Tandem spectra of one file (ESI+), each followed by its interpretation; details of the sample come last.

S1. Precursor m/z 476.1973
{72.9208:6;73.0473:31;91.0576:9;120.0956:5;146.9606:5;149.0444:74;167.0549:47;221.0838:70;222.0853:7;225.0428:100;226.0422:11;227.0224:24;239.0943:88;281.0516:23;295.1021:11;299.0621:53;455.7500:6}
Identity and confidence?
No confident match or formula. Elutes at 2.5 min.

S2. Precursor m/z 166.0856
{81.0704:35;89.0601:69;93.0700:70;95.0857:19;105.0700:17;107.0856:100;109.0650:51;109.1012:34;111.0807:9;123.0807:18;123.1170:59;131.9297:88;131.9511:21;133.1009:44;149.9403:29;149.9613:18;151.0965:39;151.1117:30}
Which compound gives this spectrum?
The ion is C9H12NO2+. Elutes at 2.5 min.
Peak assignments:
81.0704 C6H9+ (loss of C3H3NO2)
93.0700 C7H9+ (loss of C2H3NO2)
95.0857 C7H11+ (loss of C2HNO2)
105.0700 C8H9+ (loss of CH3NO2)
107.0856 C8H11+ (loss of CHNO2)
109.0650 C7H9O+ (loss of C2H3NO)
111.0807 C7H11O+ (loss of C2HNO)
123.0807 C8H11O+ (loss of HNCO)

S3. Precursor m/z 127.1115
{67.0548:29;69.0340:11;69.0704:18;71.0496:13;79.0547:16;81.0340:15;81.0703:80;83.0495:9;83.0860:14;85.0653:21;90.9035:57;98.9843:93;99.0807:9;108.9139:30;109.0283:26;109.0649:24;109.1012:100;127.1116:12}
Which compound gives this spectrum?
Likely formula C8H14O ([M+H]+, ion C8H15O+). Elutes at 2.6 min.
Peak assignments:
67.0548 C5H7+ (loss of C3H8O)
69.0340 C4H5O+ (loss of C4H10)
69.0704 C5H9+ (loss of C3H6O)
71.0496 C4H7O+ (loss of C4H8)
79.0547 C6H7+ (loss of C2H8O)
81.0703 C6H9+ (loss of C2H6O)
83.0495 C5H7O+ (loss of C3H8)
83.0860 C6H11+ (loss of C2H4O)
85.0653 C5H9O+ (loss of C3H6)
99.0807 C6H11O+ (loss of C2H4)
109.1012 C8H13+ (loss of H2O)
127.1116 C8H15O+ (precursor)

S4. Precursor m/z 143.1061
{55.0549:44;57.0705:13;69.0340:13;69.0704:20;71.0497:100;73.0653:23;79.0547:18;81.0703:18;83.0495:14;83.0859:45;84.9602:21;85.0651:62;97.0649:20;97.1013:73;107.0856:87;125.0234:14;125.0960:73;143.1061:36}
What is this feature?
Likely formula C8H14O2 ([M+H]+, ion C8H15O2+). Elutes at 2.7 min.
Peak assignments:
55.0549 C4H7+ (loss of C4H8O2)
57.0705 C4H9+ (loss of C4H6O2)
69.0340 C4H5O+ (loss of C4H10O)
69.0704 C5H9+ (loss of C3H6O2)
71.0497 C4H7O+ (loss of C4H8O)
73.0653 C4H9O+ (loss of C4H6O)
79.0547 C6H7+ (loss of C2H8O2)
81.0703 C6H9+ (loss of C2H6O2)
83.0495 C5H7O+ (loss of C3H8O)
83.0859 C6H11+ (loss of C2H4O2)
85.0651 C5H9O+ (loss of C3H6O)
97.0649 C6H9O+ (loss of C2H6O)
97.1013 C7H13+ (loss of CH2O2)
107.0856 C8H11+ (loss of 2 H2O)
125.0960 C8H13O+ (loss of H2O)
143.1061 C8H15O2+ (precursor)

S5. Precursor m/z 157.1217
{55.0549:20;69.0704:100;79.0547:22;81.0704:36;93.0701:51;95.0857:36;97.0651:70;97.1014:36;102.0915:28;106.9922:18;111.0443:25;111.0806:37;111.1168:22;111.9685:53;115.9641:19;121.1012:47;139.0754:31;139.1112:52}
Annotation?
Likely formula C9H16O2 ([M+H]+, ion C9H17O2+). Elutes at 2.7 min.
Peak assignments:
55.0549 C4H7+
69.0704 C5H9+ (loss of C4H8O2)
79.0547 C6H7+ (loss of C3H10O2)
81.0704 C6H9+ (loss of C3H8O2)
93.0701 C7H9+ (loss of C2H8O2)
95.0857 C7H11+ (loss of C2H6O2)
97.0651 C6H9O+ (loss of C3H8O)
97.1014 C7H13+ (loss of C2H4O2)
111.0806 C7H11O+ (loss of C2H6O)
111.1168 C8H15+ (loss of CH2O2)
121.1012 C9H13+ (loss of 2 H2O)
139.1112 C9H15O+ (loss of H2O)
Chance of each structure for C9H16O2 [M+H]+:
0.11 Delta-nonalactone, CCCCC1CCCC(=O)O1
0.07 Hept-trans-2-en-1-yl acetate, CCCCC=CCOC(C)=O
0.07 Allyl hexanoate, C=CCOC(=O)CCCCC
0.04 hex-2-en-1-yl propanoate, CCCC=CCOC(=O)CC
0.71 none of these

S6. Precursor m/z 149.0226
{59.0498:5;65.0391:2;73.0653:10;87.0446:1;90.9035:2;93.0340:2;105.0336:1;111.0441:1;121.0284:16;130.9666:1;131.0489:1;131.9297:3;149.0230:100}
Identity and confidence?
The ion is C8H5O3+. May be an in-source fragment. Elutes at 3.1 min.
Peak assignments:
65.0391 C5H5+ (loss of C3O3)
93.0340 C6H5O+ (loss of C2O2)
105.0336 C7H5O+ (loss of CO2)
121.0284 C7H5O2+ (loss of CO)
149.0230 C8H5O3+ (precursor)

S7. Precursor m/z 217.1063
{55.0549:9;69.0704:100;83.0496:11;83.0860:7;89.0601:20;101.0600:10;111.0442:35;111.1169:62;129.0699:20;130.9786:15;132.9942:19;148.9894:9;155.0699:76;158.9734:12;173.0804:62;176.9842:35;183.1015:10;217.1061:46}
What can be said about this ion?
Likely formula C10H16O5 ([M+H]+, ion C10H17O5+). Elutes at 3.8 min.
Peak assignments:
55.0549 C4H7+
69.0704 C5H9+
83.0496 C5H7O+
83.0860 C6H11+
89.0601 C4H9O2+
101.0600 C5H9O2+
111.0442 C6H7O2+
111.1169 C8H15+
155.0699 C8H11O3+ (loss of C2H6O2)
173.0804 C8H13O4+ (loss of C2H4O)
217.1061 C10H17O5+ (precursor)
Chance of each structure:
0.30 Lactone G (AA-DEG), O=C1CCCCC(=O)OCCOCCO1 as [M+H]+
0.10 bis(2-hydroxyethyl) hexanedioate, O=C(CCCCC(=O)OCCO)OCCO as [M+H-H2O]+
0.03 6-[2-(2-hydroxyethoxy)ethoxy]-6-oxohexanoic acid, O=C(O)CCCCC(=O)OCCOCCO as [M+H-H2O]+
0.57 none of these

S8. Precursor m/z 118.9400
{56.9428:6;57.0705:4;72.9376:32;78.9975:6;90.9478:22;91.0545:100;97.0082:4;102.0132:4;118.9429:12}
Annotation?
Unassigned. Elutes at 4.4 min.

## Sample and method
The study covers: Bacteria, Fungi
Mass spectrometer: Q Exactive Plus
Setting: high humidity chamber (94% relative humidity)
Material: building material coupon swab
Title: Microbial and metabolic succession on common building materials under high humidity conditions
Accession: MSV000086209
